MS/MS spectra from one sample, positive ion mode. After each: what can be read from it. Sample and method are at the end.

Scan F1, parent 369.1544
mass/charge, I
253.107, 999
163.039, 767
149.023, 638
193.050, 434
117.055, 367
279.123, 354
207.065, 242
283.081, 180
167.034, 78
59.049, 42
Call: Ion C18H25O8+, likely [M+H]+ of C18H24O8; structure open. Likely class: Benzene and substituted derivatives. Confidence 0.92. Eluted at 13.3 min.
Peak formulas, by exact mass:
  m/z 59.049 C3H7O+
  m/z 117.055 C5H9O3+
  m/z 149.023 C8H5O3+
  m/z 163.039 C9H7O3+
  m/z 167.034 C8H7O4+
  m/z 193.050 C10H9O4+
  m/z 207.065 C11H11O4+
  m/z 253.107 C13H17O5+
  m/z 279.123 C15H19O5+ (loss of C3H6O3)
  m/z 283.081 C13H15O7+ (loss of C5H10O)

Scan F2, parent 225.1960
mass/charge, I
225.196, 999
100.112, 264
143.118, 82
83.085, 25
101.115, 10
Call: Dicyclohexylurea, O=C(NC1CCCCC1)NC1CCCCC1; C13H24N2O, [M+H]+. No standard was run. Likely class: Organic carbonic acids and derivatives. Confidence 0.98. Eluted at 13.5 min.
Candidates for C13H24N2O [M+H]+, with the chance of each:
  Dicyclohexylurea, O=C(NC1CCCCC1)NC1CCCCC1: 0.98
  other: 0.02
Peak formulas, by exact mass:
  m/z 83.085 C6H11+
  m/z 100.112 C6H14N+
  m/z 143.118 C7H15N2O+ (loss of C6H10)
  m/z 225.196 C13H25N2O+ (precursor)

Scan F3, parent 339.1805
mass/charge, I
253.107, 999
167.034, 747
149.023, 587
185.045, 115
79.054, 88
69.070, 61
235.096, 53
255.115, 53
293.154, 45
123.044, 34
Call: Ion C18H27O6+, likely [M+H]+ of C18H26O6; structure open. Likely class: Benzene and substituted derivatives. Confidence 0.98. Eluted at 13.9 min.
Candidates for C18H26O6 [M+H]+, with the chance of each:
  bis(3-hydroxy-2,2-dimethylpropyl) benzene-1,4-dicarboxylate, CC(C)(CO)COC(=O)c1ccc(C(=O)OCC(C)(C)CO)cc1: 0.29
  bis(5-hydroxypentyl) benzene-1,4-dicarboxylate, O=C(OCCCCCO)c1ccc(C(=O)OCCCCCO)cc1: 0.19
  other: 0.52
Peak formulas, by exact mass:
  m/z 69.070 C5H9+
  m/z 79.054 C6H7+
  m/z 149.023 C8H5O3+
  m/z 167.034 C8H7O4+
  m/z 185.045 C8H9O5+
  m/z 235.096 C13H15O4+
  m/z 253.107 C13H17O5+ (loss of C5H10O)

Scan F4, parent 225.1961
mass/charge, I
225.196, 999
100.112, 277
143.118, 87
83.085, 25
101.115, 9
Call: Dicyclohexylurea, O=C(NC1CCCCC1)NC1CCCCC1; C13H24N2O, [M+H]+. No standard was run. Likely class: Organic carbonic acids and derivatives. Confidence 0.98. Eluted at 13.6 min.
Candidates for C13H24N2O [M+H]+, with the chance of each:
  Dicyclohexylurea, O=C(NC1CCCCC1)NC1CCCCC1: 0.98
  other: 0.02
Peak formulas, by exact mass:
  m/z 83.085 C6H11+
  m/z 100.112 C6H14N+
  m/z 143.118 C7H15N2O+ (loss of C6H10)
  m/z 225.196 C13H25N2O+ (precursor)

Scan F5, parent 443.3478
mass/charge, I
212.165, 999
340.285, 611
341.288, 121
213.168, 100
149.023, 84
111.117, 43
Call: Ion C24H47N2O5+; neutral C24H46N2O5, RDBE 3; structure open. Eluted at 13.7 min.
Peak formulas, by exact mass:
  m/z 111.117 C8H15+
  m/z 149.023 C8H5O3+
  m/z 212.165 C12H22NO2+
  m/z 340.285 C20H38NO3+

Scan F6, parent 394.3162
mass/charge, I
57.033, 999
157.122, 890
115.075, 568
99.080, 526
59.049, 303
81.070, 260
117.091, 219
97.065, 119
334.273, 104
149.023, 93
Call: Ion C20H44NO6+, likely [M+NH4]+ of C20H40O6; structure open. Likely class: Organooxygen compounds. Confidence 0.95. Eluted at 13.6 min.
Candidates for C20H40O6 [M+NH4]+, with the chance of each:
  C=CCOCC(C)OCC(C)OCC(C)OCC(C)OCC(C)OCC (in silico): 0.08
  C=CCOC(C)COC(C)COC(C)COC(C)COC(C)COCC (in silico): 0.04
  other: 0.88
Peak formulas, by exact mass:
  m/z 57.033 C3H5O+
  m/z 59.049 C3H7O+
  m/z 81.070 C6H9+
  m/z 97.065 C6H9O+
  m/z 99.080 C6H11O+
  m/z 115.075 C6H11O2+
  m/z 117.091 C6H13O2+
  m/z 157.122 C9H17O2+

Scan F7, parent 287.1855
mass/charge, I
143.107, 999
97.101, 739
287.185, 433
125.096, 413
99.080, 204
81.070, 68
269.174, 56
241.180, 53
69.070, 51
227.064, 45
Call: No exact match. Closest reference: Gemcabene, CC(C)(CCCCOCCCCC(C)(C)C(=O)O)C(=O)O ([M+H]+ 303.2166), shifted by -16.0313 (-CH4). Ion C15H27O5+, neutral C15H26O5. The link is tentative. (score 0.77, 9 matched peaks). Eluted at 13.9 min.
Peak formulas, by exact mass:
  m/z 69.070 C5H9+
  m/z 81.070 C6H9+
  m/z 97.101 C7H13+
  m/z 99.080 C6H11O+
  m/z 125.096 C8H13O+
  m/z 143.107 C8H15O2+
  m/z 241.180 C14H25O3+ (loss of CH2O2)
  m/z 287.185 C15H27O5+ (precursor)

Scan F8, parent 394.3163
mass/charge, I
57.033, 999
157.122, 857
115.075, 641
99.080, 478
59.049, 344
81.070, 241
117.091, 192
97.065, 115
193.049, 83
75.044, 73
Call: Ion C20H44NO6+, likely [M+NH4]+ of C20H40O6; structure open. Likely class: Organooxygen compounds. Confidence 0.97. Eluted at 13.5 min.
Candidates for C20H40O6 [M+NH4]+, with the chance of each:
  C=CCOCC(C)OCC(C)OCC(C)OCC(C)OCC(C)OCC (in silico): 0.08
  C=CCOC(C)COC(C)COC(C)COC(C)COC(C)COCC (in silico): 0.04
  other: 0.88
Peak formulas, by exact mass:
  m/z 57.033 C3H5O+
  m/z 59.049 C3H7O+
  m/z 75.044 C3H7O2+
  m/z 81.070 C6H9+
  m/z 97.065 C6H9O+
  m/z 99.080 C6H11O+
  m/z 115.075 C6H11O2+
  m/z 117.091 C6H13O2+
  m/z 157.122 C9H17O2+

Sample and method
Source given for the study: environmental samples
Acquired on: Q Exactive
Preparation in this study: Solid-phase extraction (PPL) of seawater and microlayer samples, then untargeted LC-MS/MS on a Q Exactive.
Extract: solid-phase extraction (PPL)
Material: dissolved organic matter
Setting: seaspray mesocosm
Study: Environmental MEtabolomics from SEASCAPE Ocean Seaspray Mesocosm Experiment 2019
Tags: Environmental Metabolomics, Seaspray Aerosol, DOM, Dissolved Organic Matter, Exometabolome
